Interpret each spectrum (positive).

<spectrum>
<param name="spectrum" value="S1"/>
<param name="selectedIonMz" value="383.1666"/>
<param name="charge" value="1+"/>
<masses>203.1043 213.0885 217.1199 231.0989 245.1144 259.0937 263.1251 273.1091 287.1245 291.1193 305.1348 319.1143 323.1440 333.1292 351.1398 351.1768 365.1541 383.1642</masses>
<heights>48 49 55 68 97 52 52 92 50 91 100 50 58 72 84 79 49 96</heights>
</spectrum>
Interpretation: Likely formula C19H26O8 ([M+H]+, ion C19H27O8+). Observed at 6.7 min.
Peaks:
  383.1642 = C19H27O8+ precursor
  365.1541 = C19H25O7+
  351.1398 = C18H23O7+
  333.1292 = C18H21O6+
  319.1143 = C17H19O6+
  305.1348 = C17H21O5+
  291.1193 = C16H19O5+
  287.1245 = C17H19O4+
  273.1091 = C16H17O4+
  263.1251 = C15H19O4+
  245.1144 = C15H17O3+
  231.0989 = C14H15O3+
  217.1199 = C14H17O2+
  203.1043 = C13H15O2+

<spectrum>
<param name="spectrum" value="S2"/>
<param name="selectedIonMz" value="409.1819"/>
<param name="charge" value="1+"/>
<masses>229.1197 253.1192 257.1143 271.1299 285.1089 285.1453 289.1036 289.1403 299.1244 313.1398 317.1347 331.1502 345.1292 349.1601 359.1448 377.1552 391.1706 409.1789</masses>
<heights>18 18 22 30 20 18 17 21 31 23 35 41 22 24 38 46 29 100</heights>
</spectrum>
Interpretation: Likely formula C21H28O8 ([M+H]+, ion C21H29O8+). Observed at 6.6 min.
Peaks:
  409.1789 = C21H29O8+ precursor
  391.1706 = C21H27O7+
  377.1552 = C20H25O7+
  359.1448 = C20H23O6+
  349.1601 = C19H25O6+
  345.1292 = C19H21O6+
  331.1502 = C19H23O5+
  317.1347 = C18H21O5+
  313.1398 = C19H21O4+
  299.1244 = C18H19O4+
  289.1403 = C17H21O4+
  289.1036 = C16H17O5+
  285.1453 = C18H21O3+
  271.1299 = C17H19O3+
  257.1143 = C16H17O3+
  229.1197 = C15H17O2+

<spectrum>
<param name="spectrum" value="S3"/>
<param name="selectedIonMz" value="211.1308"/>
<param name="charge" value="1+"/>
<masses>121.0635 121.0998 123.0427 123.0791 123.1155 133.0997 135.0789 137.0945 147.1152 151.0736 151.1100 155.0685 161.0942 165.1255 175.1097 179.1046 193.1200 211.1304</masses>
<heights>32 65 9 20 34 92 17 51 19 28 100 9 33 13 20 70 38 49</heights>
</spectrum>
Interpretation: The ion is C12H19O3+. Observed at 6.6 min.
Peaks:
  211.1304 = C12H19O3+ precursor
  193.1200 = C12H17O2+
  179.1046 = C11H15O2+
  175.1097 = C12H15O+
  165.1255 = C11H17O+
  161.0942 = C11H13O+
  155.0685 = C8H11O3+
  151.1100 = C10H15O+
  151.0736 = C9H11O2+
  147.1152 = C11H15+
  137.0945 = C9H13O+
  135.0789 = C9H11O+
  133.0997 = C10H13+
  123.1155 = C9H15+
  123.0791 = C8H11O+
  123.0427 = C7H7O2+
  121.0998 = C9H13+
  121.0635 = C8H9O+

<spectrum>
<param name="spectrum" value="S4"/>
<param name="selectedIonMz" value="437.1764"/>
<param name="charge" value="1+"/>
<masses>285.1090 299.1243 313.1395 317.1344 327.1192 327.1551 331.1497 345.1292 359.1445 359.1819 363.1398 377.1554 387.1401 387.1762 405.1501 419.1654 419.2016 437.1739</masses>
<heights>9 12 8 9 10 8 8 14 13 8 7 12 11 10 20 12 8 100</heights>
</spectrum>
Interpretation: Best ion formula, uncertain: C22H29O9+. Observed at 6.6 min.
Peaks:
  437.1739 = C22H29O9+ precursor
  419.1654 = C22H27O8+
  405.1501 = C21H25O8+
  387.1401 = C21H23O7+
  377.1554 = C20H25O7+
  363.1398 = C19H23O7+
  359.1819 = C21H27O5+
  359.1445 = C20H23O6+
  345.1292 = C19H21O6+
  331.1497 = C19H23O5+
  327.1551 = C20H23O4+
  327.1192 = C19H19O5+
  317.1344 = C18H21O5+
  313.1395 = C19H21O4+
  299.1243 = C18H19O4+
  285.1090 = C17H17O4+

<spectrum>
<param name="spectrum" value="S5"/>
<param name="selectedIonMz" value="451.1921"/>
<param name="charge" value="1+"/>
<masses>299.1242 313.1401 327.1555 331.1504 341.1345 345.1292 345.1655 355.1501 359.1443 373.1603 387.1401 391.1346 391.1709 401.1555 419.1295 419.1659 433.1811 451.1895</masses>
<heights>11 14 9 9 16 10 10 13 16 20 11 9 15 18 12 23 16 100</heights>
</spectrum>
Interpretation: Likely formula C23H30O9 ([M+H]+, ion C23H31O9+). Observed at 6.6 min.
Peaks:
  451.1895 = C23H31O9+ precursor
  433.1811 = C23H29O8+
  419.1659 = C22H27O8+
  401.1555 = C22H25O7+
  391.1709 = C21H27O7+
  391.1346 = C20H23O8+
  387.1401 = C21H23O7+
  373.1603 = C21H25O6+
  359.1443 = C20H23O6+
  355.1501 = C21H23O5+
  345.1655 = C20H25O5+
  345.1292 = C19H21O6+
  341.1345 = C20H21O5+
  331.1504 = C19H23O5+
  327.1555 = C20H23O4+
  313.1401 = C19H21O4+
  299.1242 = C18H19O4+

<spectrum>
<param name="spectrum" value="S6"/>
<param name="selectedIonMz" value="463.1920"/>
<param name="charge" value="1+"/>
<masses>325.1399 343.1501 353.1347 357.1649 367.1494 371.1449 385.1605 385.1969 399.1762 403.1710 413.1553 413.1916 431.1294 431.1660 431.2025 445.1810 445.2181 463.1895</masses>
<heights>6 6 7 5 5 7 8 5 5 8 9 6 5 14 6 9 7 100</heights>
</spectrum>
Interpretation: The ion is C24H31O9+. Observed at 6.7 min.
Peaks:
  463.1895 = C24H31O9+ precursor
  445.1810 = C24H29O8+
  431.1660 = C23H27O8+
  413.1553 = C23H25O7+
  403.1710 = C22H27O7+
  399.1762 = C23H27O6+
  385.1969 = C23H29O5+
  385.1605 = C22H25O6+
  371.1449 = C21H23O6+
  367.1494 = C22H23O5+
  357.1649 = C21H25O5+
  353.1347 = C21H21O5+
  343.1501 = C20H23O5+
  325.1399 = C20H21O4+

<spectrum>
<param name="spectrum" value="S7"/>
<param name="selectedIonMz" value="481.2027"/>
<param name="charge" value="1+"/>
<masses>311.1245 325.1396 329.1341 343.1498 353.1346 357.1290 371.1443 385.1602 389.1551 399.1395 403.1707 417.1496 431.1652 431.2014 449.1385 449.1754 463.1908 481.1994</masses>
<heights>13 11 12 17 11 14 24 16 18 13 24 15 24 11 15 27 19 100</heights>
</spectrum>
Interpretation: The ion is C24H33O10+. This ion alone may not settle the call. Observed at 6.6 min.
Peaks:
  481.1994 = C24H33O10+ precursor
  463.1908 = C24H31O9+
  449.1754 = C23H29O9+
  431.1652 = C23H27O8+
  417.1496 = C22H25O8+
  403.1707 = C22H27O7+
  399.1395 = C22H23O7+
  389.1551 = C21H25O7+
  385.1602 = C22H25O6+
  371.1443 = C21H23O6+
  353.1346 = C21H21O5+
  343.1498 = C20H23O5+
  329.1341 = C19H21O5+

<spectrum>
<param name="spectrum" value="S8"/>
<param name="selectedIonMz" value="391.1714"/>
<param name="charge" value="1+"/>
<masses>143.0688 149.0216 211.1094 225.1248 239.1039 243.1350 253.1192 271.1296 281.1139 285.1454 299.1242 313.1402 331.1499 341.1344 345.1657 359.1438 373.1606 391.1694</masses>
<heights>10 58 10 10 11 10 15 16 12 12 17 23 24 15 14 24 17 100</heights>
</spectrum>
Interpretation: The ion is C21H27O7+. Observed at 6.6 min.
Peaks:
  391.1694 = C21H27O7+ precursor
  373.1606 = C21H25O6+
  359.1438 = C20H23O6+
  345.1657 = C20H25O5+
  341.1344 = C20H21O5+
  331.1499 = C19H23O5+
  313.1402 = C19H21O4+
  299.1242 = C18H19O4+
  285.1454 = C18H21O3+
  281.1139 = C18H17O3+
  271.1296 = C17H19O3+
  253.1192 = C17H17O2+
  243.1350 = C16H19O2+
  239.1039 = C16H15O2+
  225.1248 = C16H17O+
  211.1094 = C15H15O+
  149.0216 = C8H5O3+
  143.0688 = C7H11O3+

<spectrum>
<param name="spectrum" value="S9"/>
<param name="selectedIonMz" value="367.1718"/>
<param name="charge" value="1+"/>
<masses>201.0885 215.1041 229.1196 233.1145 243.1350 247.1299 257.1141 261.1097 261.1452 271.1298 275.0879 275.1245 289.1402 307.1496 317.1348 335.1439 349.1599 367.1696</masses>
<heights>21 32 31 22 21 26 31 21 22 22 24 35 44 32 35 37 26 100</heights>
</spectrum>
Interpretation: Likely formula C19H26O7 ([M+H]+, ion C19H27O7+). Observed at 6.7 min.
Peaks:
  367.1696 = C19H27O7+ precursor
  349.1599 = C19H25O6+
  335.1439 = C18H23O6+
  317.1348 = C18H21O5+
  307.1496 = C17H23O5+
  289.1402 = C17H21O4+
  275.1245 = C16H19O4+
  271.1298 = C17H19O3+
  261.1452 = C16H21O3+
  261.1097 = C15H17O4+
  257.1141 = C16H17O3+
  247.1299 = C15H19O3+
  243.1350 = C16H19O2+
  233.1145 = C14H17O3+
  229.1196 = C15H17O2+
  215.1041 = C14H15O2+
  201.0885 = C13H13O2+

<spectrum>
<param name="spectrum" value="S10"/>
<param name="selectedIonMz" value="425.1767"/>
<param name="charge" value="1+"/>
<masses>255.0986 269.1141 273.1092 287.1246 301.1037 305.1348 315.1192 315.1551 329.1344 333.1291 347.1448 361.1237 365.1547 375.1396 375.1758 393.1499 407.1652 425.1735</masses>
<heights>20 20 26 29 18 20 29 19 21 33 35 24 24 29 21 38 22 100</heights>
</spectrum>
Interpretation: Likely formula C21H28O9 ([M+H]+, ion C21H29O9+). Observed at 6.7 min.
Peaks:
  425.1735 = C21H29O9+ precursor
  407.1652 = C21H27O8+
  393.1499 = C20H25O8+
  375.1396 = C20H23O7+
  365.1547 = C19H25O7+
  361.1237 = C19H21O7+
  347.1448 = C19H23O6+
  333.1291 = C18H21O6+
  329.1344 = C19H21O5+
  315.1551 = C19H23O4+
  315.1192 = C18H19O5+
  305.1348 = C17H21O5+
  287.1246 = C17H19O4+
  273.1092 = C16H17O4+

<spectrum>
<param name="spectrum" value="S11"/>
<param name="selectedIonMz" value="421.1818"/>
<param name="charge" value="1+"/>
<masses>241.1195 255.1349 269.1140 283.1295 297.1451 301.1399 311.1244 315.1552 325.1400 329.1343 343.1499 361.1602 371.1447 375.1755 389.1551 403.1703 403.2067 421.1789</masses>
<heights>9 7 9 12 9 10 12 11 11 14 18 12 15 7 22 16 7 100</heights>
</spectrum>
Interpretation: The ion is C22H29O8+. Observed at 6.7 min.
Peaks:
  421.1789 = C22H29O8+ precursor
  403.1703 = C22H27O7+
  389.1551 = C21H25O7+
  375.1755 = C21H27O6+
  371.1447 = C21H23O6+
  361.1602 = C20H25O6+
  343.1499 = C20H23O5+
  329.1343 = C19H21O5+
  325.1400 = C20H21O4+
  315.1552 = C19H23O4+
  311.1244 = C19H19O4+
  301.1399 = C18H21O4+
  297.1451 = C19H21O3+
  283.1295 = C18H19O3+
  269.1140 = C17H17O3+
  255.1349 = C17H19O2+
  241.1195 = C16H17O2+

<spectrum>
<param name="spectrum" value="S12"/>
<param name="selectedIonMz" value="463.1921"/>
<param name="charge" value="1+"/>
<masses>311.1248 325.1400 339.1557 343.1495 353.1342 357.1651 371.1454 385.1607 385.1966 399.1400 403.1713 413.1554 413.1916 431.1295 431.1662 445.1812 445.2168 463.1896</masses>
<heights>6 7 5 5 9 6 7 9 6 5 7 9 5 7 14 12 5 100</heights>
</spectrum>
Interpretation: The ion is C24H31O9+. Observed at 6.6 min.
Peaks:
  463.1896 = C24H31O9+ precursor
  445.1812 = C24H29O8+
  431.1662 = C23H27O8+
  413.1554 = C23H25O7+
  403.1713 = C22H27O7+
  399.1400 = C22H23O7+
  385.1966 = C23H29O5+
  385.1607 = C22H25O6+
  371.1454 = C21H23O6+
  357.1651 = C21H25O5+
  353.1342 = C21H21O5+
  343.1495 = C20H23O5+
  339.1557 = C21H23O4+
  325.1400 = C20H21O4+
  311.1248 = C19H19O4+

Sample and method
Instrument: Orbitrap Fusion
Study design: Interlaboratory comparison of LC-MS profiling of marine dissolved organic matter and algal extracts. Samples include algal extract alone, a marine DOM matrix, and mixtures of algal extract with the matrix at different proportions.
Preparation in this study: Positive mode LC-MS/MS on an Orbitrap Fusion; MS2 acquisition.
Method: positive mode, MS2, Orbitrap Fusion
Data set: DOM Interlab-LCMS 2021 - lab20
